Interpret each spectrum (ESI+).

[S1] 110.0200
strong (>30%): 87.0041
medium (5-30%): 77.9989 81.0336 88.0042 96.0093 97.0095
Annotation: No annotation. tR 4.2 min.

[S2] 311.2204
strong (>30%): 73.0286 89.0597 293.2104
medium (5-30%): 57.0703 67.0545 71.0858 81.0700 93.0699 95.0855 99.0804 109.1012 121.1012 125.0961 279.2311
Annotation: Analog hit: 8-hydroxy-8-(3-octyloxiran-2-yl)octanoic acid | CCCCCCCCC1OC1C(O)CCCCCCC(=O)O | [M+H-H2O]+ | delta +13.9793 | +O -H2. 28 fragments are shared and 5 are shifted. Ion formula C18H31O4+. The scaffold is a hypothesis. tR 4.2 min.
Peak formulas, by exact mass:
57.0703: C4H9+
67.0545: C5H7+
71.0858: C5H11+
81.0700: C6H9+
93.0699: C7H9+
95.0855: C7H11+
99.0804: C6H11O+
109.1012: C8H13+
121.1012: C9H13+
125.0961: C8H13O+
293.2104: C18H29O3+ loss of H2O

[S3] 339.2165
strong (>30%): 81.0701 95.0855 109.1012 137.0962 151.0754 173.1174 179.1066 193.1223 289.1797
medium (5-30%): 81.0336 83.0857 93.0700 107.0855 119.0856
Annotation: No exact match. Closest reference: FA 18:3;O2 ([M+H-H2O]+ 293.2111), shifted by +46.0055 (+CH2O2). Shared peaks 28, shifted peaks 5. Ion formula C19H31O5+. The formula is firmer than the structure. tR 4.3 min.
Peak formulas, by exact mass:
81.0336: C5H5O+
81.0701: C6H9+
83.0857: C6H11+
93.0700: C7H9+
95.0855: C7H11+
107.0855: C8H11+
109.1012: C8H13+
119.0856: C9H11+
137.0962: C9H13O+
151.0754: C9H11O2+
179.1066: C11H15O2+
193.1223: C12H17O2+

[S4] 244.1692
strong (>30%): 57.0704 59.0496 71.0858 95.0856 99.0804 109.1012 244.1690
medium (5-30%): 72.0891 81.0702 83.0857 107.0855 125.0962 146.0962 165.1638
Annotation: Likely formula C16H21NO ([M+H]+, ion C16H22NO+). Class: Indoles and derivatives. tR 4.4 min.
Peak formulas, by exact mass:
57.0704: C4H9+
59.0496: C3H7O+
71.0858: C5H11+
81.0702: C6H9+
83.0857: C6H11+
95.0856: C7H11+
99.0804: C6H11O+
107.0855: C8H11+
109.1012: C8H13+
125.0962: C8H13O+
146.0962: C10H12N+ loss of C6H10O
244.1690: C16H22NO+ precursor

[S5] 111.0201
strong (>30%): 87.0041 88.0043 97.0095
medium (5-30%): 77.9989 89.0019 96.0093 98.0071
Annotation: No annotation. tR 4.8 min.

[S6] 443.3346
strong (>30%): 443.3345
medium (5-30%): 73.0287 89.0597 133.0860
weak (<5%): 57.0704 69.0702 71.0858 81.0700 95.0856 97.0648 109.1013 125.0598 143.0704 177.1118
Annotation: Likely formula C23H48O6 ([M+Na]+, ion C23H48NaO6+). Class: Organooxygen compounds. Another ion of the same compound would help confirm this. tR 4.9 min.
Peak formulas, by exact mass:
57.0704: C4H9+
69.0702: C5H9+
71.0858: C5H11+
73.0287: C3H5O2+
81.0700: C6H9+
95.0856: C7H11+
97.0648: C6H9O+
109.1013: C8H13+
125.0598: C7H9O2+
143.0704: C7H11O3+
443.3345: C23H48NaO6+ precursor

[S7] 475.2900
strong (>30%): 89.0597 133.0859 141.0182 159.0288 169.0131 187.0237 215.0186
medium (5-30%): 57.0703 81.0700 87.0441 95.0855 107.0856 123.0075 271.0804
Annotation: Likely formula C24H42O9 ([M+H]+, ion C24H43O9+). Class: Carboxylic acids and derivatives. tR 5.1 min.
Peak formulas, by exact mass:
57.0703: C4H9+
81.0700: C6H9+
87.0441: C4H7O2+
89.0597: C4H9O2+
95.0855: C7H11+
107.0856: C8H11+
133.0859: C6H13O3+
141.0182: C6H5O4+
159.0288: C6H7O5+
169.0131: C7H5O5+
187.0237: C7H7O6+
215.0186: C8H7O7+

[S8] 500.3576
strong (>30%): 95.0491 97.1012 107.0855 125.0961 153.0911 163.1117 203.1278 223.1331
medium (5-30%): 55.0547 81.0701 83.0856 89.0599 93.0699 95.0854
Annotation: The ion is C27H50NO7+. tR 5.2 min.
Peak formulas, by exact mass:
55.0547: C4H7+
81.0701: C6H9+
83.0856: C6H11+
93.0699: C7H9+
95.0491: C6H7O+
95.0854: C7H11+
97.1012: C7H13+
107.0855: C8H11+
125.0961: C8H13O+
153.0911: C9H13O2+
163.1117: C11H15O+
203.1278: C10H19O4+
223.1331: C13H19O3+

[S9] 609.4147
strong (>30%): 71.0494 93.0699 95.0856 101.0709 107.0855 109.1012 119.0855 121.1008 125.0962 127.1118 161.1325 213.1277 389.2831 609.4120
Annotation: The ion is C38H57O6+. tR 5.2 min.
Peak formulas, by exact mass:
71.0494: C4H7O+
93.0699: C7H9+
95.0856: C7H11+
107.0855: C8H11+
109.1012: C8H13+
119.0855: C9H11+
121.1008: C9H13+
125.0962: C8H13O+
127.1118: C8H15O+
161.1325: C12H17+
213.1277: C15H17O+
389.2831: C28H37O+
609.4120: C38H57O6+ precursor

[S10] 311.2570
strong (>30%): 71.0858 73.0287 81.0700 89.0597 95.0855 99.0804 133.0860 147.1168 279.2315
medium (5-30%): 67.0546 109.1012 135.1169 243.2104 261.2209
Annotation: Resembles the [M+H]+ spectrum of FA 18:2;O (m/z 297.2424); the precursor differs by +CH2. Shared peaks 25, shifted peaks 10. Ion C19H35O3+, neutral C19H34O3. The link is tentative. tR 5.3 min.
Peak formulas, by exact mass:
67.0546: C5H7+
71.0858: C5H11+
81.0700: C6H9+
95.0855: C7H11+
99.0804: C6H11O+
109.1012: C8H13+
135.1169: C10H15+
147.1168: C11H15+
243.2104: C18H27+ loss of CH8O3
261.2209: C18H29O+ loss of CH6O2
279.2315: C18H31O2+ loss of CH4O

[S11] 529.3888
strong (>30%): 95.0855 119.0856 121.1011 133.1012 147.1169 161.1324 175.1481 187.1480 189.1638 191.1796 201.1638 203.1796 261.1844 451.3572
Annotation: Level 3: related to the [M+H]+ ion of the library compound, CC(=O)OC(C)(C)C1CCC(C)(C2CCC3(C)C2CCC2C4(C)CCC(=O)C(C)(C)C4CCC23C)O1, with +CO (+27.9949 Da). (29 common, 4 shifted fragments) That gives C33H52O5 ([M+H]+). The formula is firmer than the structure. tR 5.3 min.
Peak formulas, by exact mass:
95.0855: C7H11+
119.0856: C9H11+
121.1011: C9H13+
133.1012: C10H13+
147.1169: C11H15+
161.1324: C12H17+
175.1481: C13H19+
187.1480: C14H19+
189.1638: C14H21+
201.1638: C15H21+
203.1796: C15H23+
451.3572: C31H47O2+ loss of C2H6O3

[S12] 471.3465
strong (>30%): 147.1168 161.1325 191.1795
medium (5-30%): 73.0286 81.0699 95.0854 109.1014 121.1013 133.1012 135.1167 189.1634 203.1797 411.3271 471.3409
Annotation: Level 3: related to the [M+H]+ ion of Ursolic acid 3-acetate, CC(=O)OC1CCC2(C)C(CCC3(C)C2CC=C2C4C(C)C(C)CCC4(C(=O)O)CCC23C)C1(C)C, with -C2H4 (-28.0313 Da). (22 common, 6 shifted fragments) So [M+H]+ of C30H46O4. The link is tentative. tR 5.4 min.
Peak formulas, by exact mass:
81.0699: C6H9+
95.0854: C7H11+
109.1014: C8H13+
121.1013: C9H13+
133.1012: C10H13+
135.1167: C10H15+
147.1168: C11H15+
161.1325: C12H17+
189.1634: C14H21+
191.1795: C14H23+
203.1797: C15H23+
411.3271: C28H43O2+ loss of C2H4O2

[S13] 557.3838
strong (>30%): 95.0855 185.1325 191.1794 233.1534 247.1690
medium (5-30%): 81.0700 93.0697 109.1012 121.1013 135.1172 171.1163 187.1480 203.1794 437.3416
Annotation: Likely formula C34H52O6 ([M+H]+, ion C34H53O6+). Class: Prenol lipids. tR 5.4 min.
Peak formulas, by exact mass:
81.0700: C6H9+
93.0697: C7H9+
95.0855: C7H11+
109.1012: C8H13+
121.1013: C9H13+
135.1172: C10H15+
171.1163: C13H15+
185.1325: C14H17+
187.1480: C14H19+
191.1794: C14H23+
203.1794: C15H23+
233.1534: C15H21O2+
247.1690: C16H23O2+
437.3416: C30H45O2+

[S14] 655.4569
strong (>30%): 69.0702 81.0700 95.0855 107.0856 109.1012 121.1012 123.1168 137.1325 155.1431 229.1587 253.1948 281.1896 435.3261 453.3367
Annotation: Best ion formula, uncertain: C40H63O7+. tR 5.5 min.
Peak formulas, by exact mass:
69.0702: C5H9+
81.0700: C6H9+
95.0855: C7H11+
107.0856: C8H11+
109.1012: C8H13+
121.1012: C9H13+
123.1168: C9H15+
137.1325: C10H17+
155.1431: C10H19O+
229.1587: C16H21O+
253.1948: C19H25+
281.1896: C20H25O+
435.3261: C30H43O2+
453.3367: C30H45O3+

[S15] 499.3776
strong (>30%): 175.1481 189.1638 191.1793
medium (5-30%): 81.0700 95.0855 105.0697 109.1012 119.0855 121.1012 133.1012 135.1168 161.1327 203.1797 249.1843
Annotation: The ion is C32H51O4+. Class: Prenol lipids. tR 5.6 min.
Peak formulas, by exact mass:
81.0700: C6H9+
95.0855: C7H11+
105.0697: C8H9+
109.1012: C8H13+
119.0855: C9H11+
121.1012: C9H13+
133.1012: C10H13+
135.1168: C10H15+
161.1327: C12H17+
175.1481: C13H19+
189.1638: C14H21+
191.1793: C14H23+
203.1797: C15H23+
249.1843: C16H25O2+

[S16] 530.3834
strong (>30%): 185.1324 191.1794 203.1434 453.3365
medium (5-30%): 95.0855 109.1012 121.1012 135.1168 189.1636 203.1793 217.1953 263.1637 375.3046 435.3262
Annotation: Likely formula C32H48O5 ([M+NH4]+, ion C32H52NO5+). tR 5.6 min.
Peak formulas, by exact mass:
95.0855: C7H11+
109.1012: C8H13+
121.1012: C9H13+
135.1168: C10H15+
185.1324: C14H17+
189.1636: C14H21+
191.1794: C14H23+
203.1434: C14H19O+
203.1793: C15H23+
217.1953: C16H25+
263.1637: C16H23O3+
435.3262: C30H43O2+ loss of C2H9NO3
453.3365: C30H45O3+ loss of C2H7NO2

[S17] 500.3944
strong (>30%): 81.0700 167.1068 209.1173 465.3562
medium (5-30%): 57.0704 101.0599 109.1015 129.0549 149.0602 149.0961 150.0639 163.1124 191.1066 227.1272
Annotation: Likely formula C28H50O6 ([M+NH4]+, ion C28H54NO6+). tR 5.9 min.
Peak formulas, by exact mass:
57.0704: C4H9+
81.0700: C6H9+
101.0599: C5H9O2+
109.1015: C8H13+
129.0549: C6H9O3+
149.0602: C9H9O2+
149.0961: C10H13O+
163.1124: C11H15O+
167.1068: C10H15O2+
191.1066: C12H15O2+
209.1173: C12H17O3+
227.1272: C12H19O4+
465.3562: C28H49O5+ loss of H2O + NH3

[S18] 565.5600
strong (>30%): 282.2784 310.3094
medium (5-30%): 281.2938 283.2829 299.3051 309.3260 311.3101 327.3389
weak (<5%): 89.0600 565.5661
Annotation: No annotation. tR 6.4 min.

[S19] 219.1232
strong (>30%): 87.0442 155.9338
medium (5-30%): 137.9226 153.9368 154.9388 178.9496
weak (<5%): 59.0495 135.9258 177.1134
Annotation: No confident match or formula. tR 6.4 min.

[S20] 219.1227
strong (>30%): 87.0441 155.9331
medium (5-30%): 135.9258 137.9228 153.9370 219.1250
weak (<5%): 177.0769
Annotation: No confident match or formula. tR 6.6 min.

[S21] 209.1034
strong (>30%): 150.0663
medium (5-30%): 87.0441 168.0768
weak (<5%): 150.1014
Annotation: Best ion formula, uncertain: C9H13N4O2+. tR 7.1 min.
Peak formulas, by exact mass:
87.0441: C4H7O2+
150.0663: C7H8N3O+ loss of C2H5NO
168.0768: C7H10N3O2+ loss of C2H3N

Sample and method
Source given for the study: environmental samples
Instrument: Q Exactive
Preparation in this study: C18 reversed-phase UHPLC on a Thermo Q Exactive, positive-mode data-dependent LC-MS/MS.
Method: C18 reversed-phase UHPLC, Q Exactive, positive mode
Dataset: EMP 500 Metabolomics
